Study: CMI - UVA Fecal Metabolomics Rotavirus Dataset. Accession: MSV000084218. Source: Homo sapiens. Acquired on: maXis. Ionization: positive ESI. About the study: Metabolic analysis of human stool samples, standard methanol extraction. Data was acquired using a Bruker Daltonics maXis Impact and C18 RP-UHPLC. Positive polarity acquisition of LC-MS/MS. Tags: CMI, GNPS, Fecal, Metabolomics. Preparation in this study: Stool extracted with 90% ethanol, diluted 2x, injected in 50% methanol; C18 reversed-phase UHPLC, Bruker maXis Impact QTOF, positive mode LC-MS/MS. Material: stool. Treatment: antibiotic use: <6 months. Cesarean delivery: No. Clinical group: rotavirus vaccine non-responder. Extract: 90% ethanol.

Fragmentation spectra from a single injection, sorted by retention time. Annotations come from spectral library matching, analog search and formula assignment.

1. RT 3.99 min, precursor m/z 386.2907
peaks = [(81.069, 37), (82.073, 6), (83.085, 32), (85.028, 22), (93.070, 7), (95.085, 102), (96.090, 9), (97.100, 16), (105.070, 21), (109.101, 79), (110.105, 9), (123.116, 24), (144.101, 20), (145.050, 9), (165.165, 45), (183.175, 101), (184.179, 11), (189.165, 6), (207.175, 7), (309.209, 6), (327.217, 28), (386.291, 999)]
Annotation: The ion is C21H40NO5+. Confidence 1.00.
Peaks: 81.069 C6H9+; 83.085 C6H11+; 85.028 C4H5O2+; 93.070 C7H9+; 95.085 C7H11+; 97.100 C7H13+; 105.070 C8H9+; 109.101 C8H13+; 123.116 C9H15+; 145.050 C6H9O4+; 165.165 C12H21+; 183.175 C12H23O+; 189.165 C14H21+; 207.175 C14H23O+; 327.217 C18H31O5+ loss of C3H9N; 386.291 C21H40NO5+ precursor

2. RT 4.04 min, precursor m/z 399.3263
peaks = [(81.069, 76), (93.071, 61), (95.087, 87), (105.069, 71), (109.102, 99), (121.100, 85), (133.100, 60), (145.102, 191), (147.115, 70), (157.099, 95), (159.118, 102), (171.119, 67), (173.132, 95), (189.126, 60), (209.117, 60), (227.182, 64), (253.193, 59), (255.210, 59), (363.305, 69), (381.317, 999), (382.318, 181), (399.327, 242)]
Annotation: The ion is C27H43O2+. Confidence 0.96.
Peaks: 93.071 C7H9+; 95.087 C7H11+; 109.102 C8H13+; 121.100 C9H13+; 133.100 C10H13+; 159.118 C12H15+; 255.210 C19H27+; 363.305 C27H39+ loss of 2 H2O; 381.317 C27H41O+ loss of H2O; 399.327 C27H43O2+ precursor
Structure candidates for C27H42O2 [M+H]+, most likely first: 9,10-seco-5,7,10(19),22-cholestatetraene-1,3-diol, C=C1C(=CC=C2CCCC3(C)C2CCC3C(C)C=CCC(C)C)CC(O)CC1O 10%; something else 90%

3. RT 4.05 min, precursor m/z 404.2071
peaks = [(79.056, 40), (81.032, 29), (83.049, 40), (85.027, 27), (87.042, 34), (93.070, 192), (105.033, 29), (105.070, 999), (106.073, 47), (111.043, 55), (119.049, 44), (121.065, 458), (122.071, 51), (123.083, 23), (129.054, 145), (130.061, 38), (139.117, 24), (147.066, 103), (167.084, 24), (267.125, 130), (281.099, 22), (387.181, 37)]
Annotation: Likely formula C22H26O6 ([M+NH4]+, ion C22H30NO6+). Confidence 0.93.
Peaks: 83.049 C5H7O+; 93.070 C7H9+; 105.070 C8H9+; 111.043 C6H7O2+; 119.049 C8H7O+; 121.065 C8H9O+; 129.054 C6H9O3+; 147.066 C6H11O4+; 267.125 C17H17NO2+•
Structure candidates for C22H26O6 [M+NH4]+, most likely first: Cc1ccc(C2OC3COC(c4ccc(C)cc4)OC3C(C(O)CO)O2)cc1 47%; Cc1ccc(C2OCC(C(O)C(O)C3COC(c4ccc(C)cc4)O3)O2)cc1 9%; Cc1ccccc1C1OC2COC(c3ccccc3C)OC2C(C(O)CO)O1 4%; Cc1ccc(C2OCC(C3OC(c4ccc(C)cc4)OC3C(O)CO)O2)cc1 3%; something else 37%

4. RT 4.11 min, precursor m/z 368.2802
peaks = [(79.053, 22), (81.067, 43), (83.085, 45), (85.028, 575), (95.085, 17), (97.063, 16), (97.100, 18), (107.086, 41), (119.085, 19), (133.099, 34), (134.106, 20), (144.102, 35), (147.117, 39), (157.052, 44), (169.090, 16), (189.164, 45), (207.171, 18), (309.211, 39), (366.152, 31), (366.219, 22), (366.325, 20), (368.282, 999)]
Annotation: The ion is C21H38NO4+. Likely class: Fatty Acyls. Confidence 1.00.
Peaks: 83.085 C6H11+; 85.028 C4H5O2+; 107.086 C8H11+; 144.102 C7H14NO2+; 147.117 C11H15+; 189.164 C14H21+; 368.282 C21H38NO4+ precursor

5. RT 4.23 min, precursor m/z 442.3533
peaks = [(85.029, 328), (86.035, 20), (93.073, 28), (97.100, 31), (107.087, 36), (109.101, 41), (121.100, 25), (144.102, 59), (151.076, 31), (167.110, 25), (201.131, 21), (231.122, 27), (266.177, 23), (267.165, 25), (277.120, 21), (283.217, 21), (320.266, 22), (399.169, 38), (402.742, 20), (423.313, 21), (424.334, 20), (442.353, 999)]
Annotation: Fragments are those of a acylcarnitine. Mass fits CAR 18:1;O, C25H47NO5, as [M+H]+.
Peaks: 85.029 C4H5O2+; 107.087 C8H11+; 109.101 C8H13+; 144.102 C7H14NO2+; 151.076 C9H11O2+; 231.122 C11H19O5+; 442.353 C25H48NO5+ precursor

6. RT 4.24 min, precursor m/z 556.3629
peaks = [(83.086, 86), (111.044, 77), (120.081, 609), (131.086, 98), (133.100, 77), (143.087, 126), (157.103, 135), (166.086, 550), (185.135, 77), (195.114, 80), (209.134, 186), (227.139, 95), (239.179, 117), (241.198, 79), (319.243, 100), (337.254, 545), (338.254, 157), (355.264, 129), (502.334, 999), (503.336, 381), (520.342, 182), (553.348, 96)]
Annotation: C33H49NO6, [M+H]+: Phe-CA or an isomer (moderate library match). O=C(CCC(C)C1CCC2C3C(O)CC4CC(O)CCC4(C)C3CC(O)C12C)NC(Cc1ccccc1)C(=O)O Alternative with the same formula: Phe-gMCA (CC(CCC(=O)NC(Cc1ccccc1)C(=O)O)C1CCC2C3C(O)C(O)C4CC(O)CCC4(C)C3CCC12C).
Peaks: 120.081 C8H10N+; 166.086 C9H12NO2+; 239.179 C18H23+; 319.243 C24H31+; 337.254 C24H33O+; 338.254 C16H36NO6+; 355.264 C24H35O2+; 502.334 C33H44NO3+ loss of 3 H2O; 520.342 C33H46NO4+ loss of 2 H2O

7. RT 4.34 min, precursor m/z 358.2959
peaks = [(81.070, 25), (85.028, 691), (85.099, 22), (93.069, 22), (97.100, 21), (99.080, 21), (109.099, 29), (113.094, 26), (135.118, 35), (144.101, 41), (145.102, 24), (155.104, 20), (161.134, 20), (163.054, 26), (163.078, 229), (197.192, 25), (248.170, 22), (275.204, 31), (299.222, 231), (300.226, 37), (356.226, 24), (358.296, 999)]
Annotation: Lipid: CAR 13:0 (C20H39NO4, [M+H]+).
Peaks: 85.028 C4H5O2+; 135.118 C10H15+; 144.101 C7H14NO2+; 299.222 C17H31O4+ loss of C3H9N; 358.296 C20H40NO4+ precursor

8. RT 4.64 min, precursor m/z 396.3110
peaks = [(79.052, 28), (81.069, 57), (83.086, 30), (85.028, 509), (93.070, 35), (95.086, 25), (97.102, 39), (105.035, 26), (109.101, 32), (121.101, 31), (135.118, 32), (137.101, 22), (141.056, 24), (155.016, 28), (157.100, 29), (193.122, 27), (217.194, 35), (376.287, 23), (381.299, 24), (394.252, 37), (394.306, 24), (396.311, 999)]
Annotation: The ion is C23H42NO4+. Likely class: Fatty Acyls. Confidence 0.97.
Peaks: 81.069 C6H9+; 83.086 C6H11+; 85.028 C4H5O2+; 93.070 C7H9+; 95.086 C7H11+; 97.102 C7H13+; 109.101 C8H13+; 121.101 C9H13+; 141.056 C7H9O3+; 193.122 C12H17O2+; 396.311 C23H42NO4+ precursor

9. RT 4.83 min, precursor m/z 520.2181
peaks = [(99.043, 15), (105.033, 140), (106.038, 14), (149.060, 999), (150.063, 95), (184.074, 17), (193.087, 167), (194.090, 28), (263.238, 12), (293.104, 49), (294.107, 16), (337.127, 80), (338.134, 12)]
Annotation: Likely formula C26H30O10 ([M+NH4]+, ion C26H34NO10+). Likely class: Benzene and substituted derivatives. Confidence 0.97.
Peaks: 105.033 C7H5O+; 149.060 C9H9O2+; 193.087 C11H13O3+; 337.127 C17H21O7+
Structure candidates for C26H30O10 [M+NH4]+, most likely first: O=C(CCC(=O)OCCOCCOC(=O)c1ccccc1)OCCOCCOC(=O)c1ccccc1 (in silico) 23%; something else 77%

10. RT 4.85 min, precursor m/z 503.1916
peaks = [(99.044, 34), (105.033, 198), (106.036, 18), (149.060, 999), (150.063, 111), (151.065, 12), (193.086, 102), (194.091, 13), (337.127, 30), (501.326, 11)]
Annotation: The ion is C26H31O10+. Likely class: Benzene and substituted derivatives. Confidence 0.99.
Peaks: 105.033 C7H5O+; 149.060 C9H9O2+; 193.086 C11H13O3+

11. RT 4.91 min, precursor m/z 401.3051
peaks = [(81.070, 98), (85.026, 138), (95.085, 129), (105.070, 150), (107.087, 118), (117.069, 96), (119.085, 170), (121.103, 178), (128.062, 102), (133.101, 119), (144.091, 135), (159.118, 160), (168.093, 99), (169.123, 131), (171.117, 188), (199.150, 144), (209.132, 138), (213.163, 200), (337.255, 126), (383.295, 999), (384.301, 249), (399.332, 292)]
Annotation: The ion is C26H41O3+. Confidence 0.94.
Peaks: 81.070 C6H9+; 105.070 C8H9+; 117.069 C9H9+; 119.085 C9H11+; 128.062 C10H8+•; 133.101 C10H13+; 169.123 C10H17O2+; 171.117 C13H15+; 209.132 C16H17+; 213.163 C16H21+; 383.295 C26H39O2+ loss of H2O
Structure candidates for C26H44O5 [M+H-2H2O]+, most likely first: Dihomocholic acid, CC(CCCCC(=O)O)C1CCC2C3C(O)CC4CC(O)CCC4(C)C3CC(O)C12C 15%; something else 85%

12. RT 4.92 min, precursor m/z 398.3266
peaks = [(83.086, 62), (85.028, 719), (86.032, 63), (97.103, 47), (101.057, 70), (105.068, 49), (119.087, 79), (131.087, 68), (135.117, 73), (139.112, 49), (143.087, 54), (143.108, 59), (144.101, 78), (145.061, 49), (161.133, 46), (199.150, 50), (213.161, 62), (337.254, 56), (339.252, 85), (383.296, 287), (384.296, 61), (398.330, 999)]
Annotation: acylcarnitine; CAR 16:1; C23H43NO4; [M+H]+.
Peaks: 83.086 C6H11+; 85.028 C4H5O2+; 135.117 C10H15+; 139.112 C9H15O+; 143.087 C11H11+; 144.101 C7H14NO2+; 161.133 C12H17+; 339.252 C20H35O4+ loss of C3H9N; 398.330 C23H44NO4+ precursor

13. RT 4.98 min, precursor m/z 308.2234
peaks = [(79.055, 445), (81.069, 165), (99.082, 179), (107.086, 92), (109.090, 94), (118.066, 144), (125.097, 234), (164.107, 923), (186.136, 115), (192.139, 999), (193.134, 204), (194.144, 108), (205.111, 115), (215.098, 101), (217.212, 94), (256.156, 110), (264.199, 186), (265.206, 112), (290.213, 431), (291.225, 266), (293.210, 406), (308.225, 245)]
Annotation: The ion is C18H30NO3+. Confidence 0.96.
Peaks: 79.055 C6H7+; 81.069 C6H9+; 107.086 C8H11+; 118.066 C8H8N+; 125.097 C8H13O+; 164.107 C10H14NO+; 192.139 C12H18NO+; 308.225 C18H30NO3+ precursor

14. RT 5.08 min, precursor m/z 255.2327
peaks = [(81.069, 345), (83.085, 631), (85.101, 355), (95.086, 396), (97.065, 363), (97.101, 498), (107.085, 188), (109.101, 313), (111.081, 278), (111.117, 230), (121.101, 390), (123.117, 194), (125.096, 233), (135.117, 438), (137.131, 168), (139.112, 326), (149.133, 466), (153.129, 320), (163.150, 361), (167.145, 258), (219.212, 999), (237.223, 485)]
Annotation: The ion is C16H31O2+. Likely class: Fatty Acyls. Confidence 1.00.
Peaks: 81.069 C6H9+; 83.085 C6H11+; 85.101 C6H13+; 95.086 C7H11+; 97.065 C6H9O+; 97.101 C7H13+; 107.085 C8H11+; 109.101 C8H13+; 111.081 C7H11O+; 111.117 C8H15+; 121.101 C9H13+; 123.117 C9H15+; 125.096 C8H13O+; 135.117 C10H15+; 139.112 C9H15O+; 219.212 C16H27+ loss of 2 H2O; 237.223 C16H29O+ loss of H2O

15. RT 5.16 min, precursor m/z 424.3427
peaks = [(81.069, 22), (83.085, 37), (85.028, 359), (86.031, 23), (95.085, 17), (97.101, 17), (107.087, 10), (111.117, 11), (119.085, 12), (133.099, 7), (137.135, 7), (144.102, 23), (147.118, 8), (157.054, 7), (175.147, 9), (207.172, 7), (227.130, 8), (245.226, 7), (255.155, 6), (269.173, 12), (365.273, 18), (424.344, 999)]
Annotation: The ion is C25H46NO4+. Likely class: Fatty Acyls. Confidence 1.00.
Peaks: 81.069 C6H9+; 83.085 C6H11+; 85.028 C4H5O2+; 95.085 C7H11+; 97.101 C7H13+; 144.102 C7H14NO2+; 424.344 C25H46NO4+ precursor

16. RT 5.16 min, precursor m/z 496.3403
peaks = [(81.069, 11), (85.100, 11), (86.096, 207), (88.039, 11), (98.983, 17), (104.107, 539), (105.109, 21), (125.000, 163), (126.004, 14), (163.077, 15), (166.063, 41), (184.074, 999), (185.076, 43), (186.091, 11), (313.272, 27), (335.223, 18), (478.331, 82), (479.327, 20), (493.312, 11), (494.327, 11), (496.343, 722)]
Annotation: lysophosphatidylcholine; LPC 16:0; C24H50NO7P; [M+H]+.
Peaks: 86.096 C5H12N+; 104.107 C5H14NO+; 125.000 C2H6O4P+; 166.063 C5H13NO3P+; 184.074 C5H15NO4P+; 478.331 C24H49NO6P+ loss of H2O; 496.343 C24H51NO7P+ precursor

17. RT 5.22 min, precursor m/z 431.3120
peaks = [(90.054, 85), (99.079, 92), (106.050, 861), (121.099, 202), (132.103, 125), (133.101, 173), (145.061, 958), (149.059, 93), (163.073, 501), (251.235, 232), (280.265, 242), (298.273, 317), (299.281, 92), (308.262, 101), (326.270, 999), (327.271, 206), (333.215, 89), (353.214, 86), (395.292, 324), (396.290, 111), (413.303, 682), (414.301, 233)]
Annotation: Likely formula C22H42N2O6 ([M+H]+, ion C22H43N2O6+). Likely class: Carboxylic acids and derivatives. Confidence 0.95.
Peaks: 106.050 C3H8NO3+; 132.103 C6H14NO2+; 133.101 C10H13+; 145.061 C5H9N2O3+; 149.059 C9H9O2+; 280.265 C18H34NO+; 326.270 C19H36NO3+; 395.292 C22H39N2O4+ loss of 2 H2O; 413.303 C22H41N2O5+ loss of H2O
Structure candidates for C22H42N2O6 [M+H]+, most likely first: N-3-hydroxy-13-methyl-hexadecanoyl glycyl-serine, CC(C)CCCCCCCCCCCC(O)CC(=O)NCC(=O)NC(CO)C(=O)O 46%; CCCCCCCCCCCCCCC(O)CC(=O)NCC(=O)NC(CO)C(=O)O (in silico) 4%; something else 50%

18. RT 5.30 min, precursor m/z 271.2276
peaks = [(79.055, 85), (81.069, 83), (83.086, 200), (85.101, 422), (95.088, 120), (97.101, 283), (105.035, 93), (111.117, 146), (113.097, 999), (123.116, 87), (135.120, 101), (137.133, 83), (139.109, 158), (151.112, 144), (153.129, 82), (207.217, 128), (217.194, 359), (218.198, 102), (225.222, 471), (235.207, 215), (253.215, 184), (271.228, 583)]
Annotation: Likely formula C16H30O3 ([M+H]+, ion C16H31O3+). Confidence 0.93.
Peaks: 79.055 C6H7+; 81.069 C6H9+; 83.086 C6H11+; 85.101 C6H13+; 97.101 C7H13+; 111.117 C8H15+; 113.097 C7H13O+; 123.116 C9H15+; 137.133 C10H17+; 225.222 C15H29O+ loss of CH2O2; 271.228 C16H31O3+ precursor
Structure candidates for C16H30O3 [M+H]+, most likely first: 10-keto palmitic acid, CCCCCCC(=O)CCCCCCCCC(=O)O 27%; something else 73%

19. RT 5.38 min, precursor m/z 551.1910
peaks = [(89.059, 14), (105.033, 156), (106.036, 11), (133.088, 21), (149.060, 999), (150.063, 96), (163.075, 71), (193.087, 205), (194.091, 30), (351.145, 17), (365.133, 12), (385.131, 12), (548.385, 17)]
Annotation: The ion is C30H31O10+. Likely class: Benzene and substituted derivatives. Confidence 0.99.
Peaks: 105.033 C7H5O+; 149.060 C9H9O2+; 163.075 C10H11O2+; 193.087 C11H13O3+

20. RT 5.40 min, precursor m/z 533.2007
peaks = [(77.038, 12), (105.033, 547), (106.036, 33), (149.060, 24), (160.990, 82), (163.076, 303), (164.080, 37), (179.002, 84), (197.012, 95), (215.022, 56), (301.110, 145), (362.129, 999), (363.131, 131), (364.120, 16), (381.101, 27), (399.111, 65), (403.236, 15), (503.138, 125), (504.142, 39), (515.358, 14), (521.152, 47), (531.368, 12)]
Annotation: Not annotated.
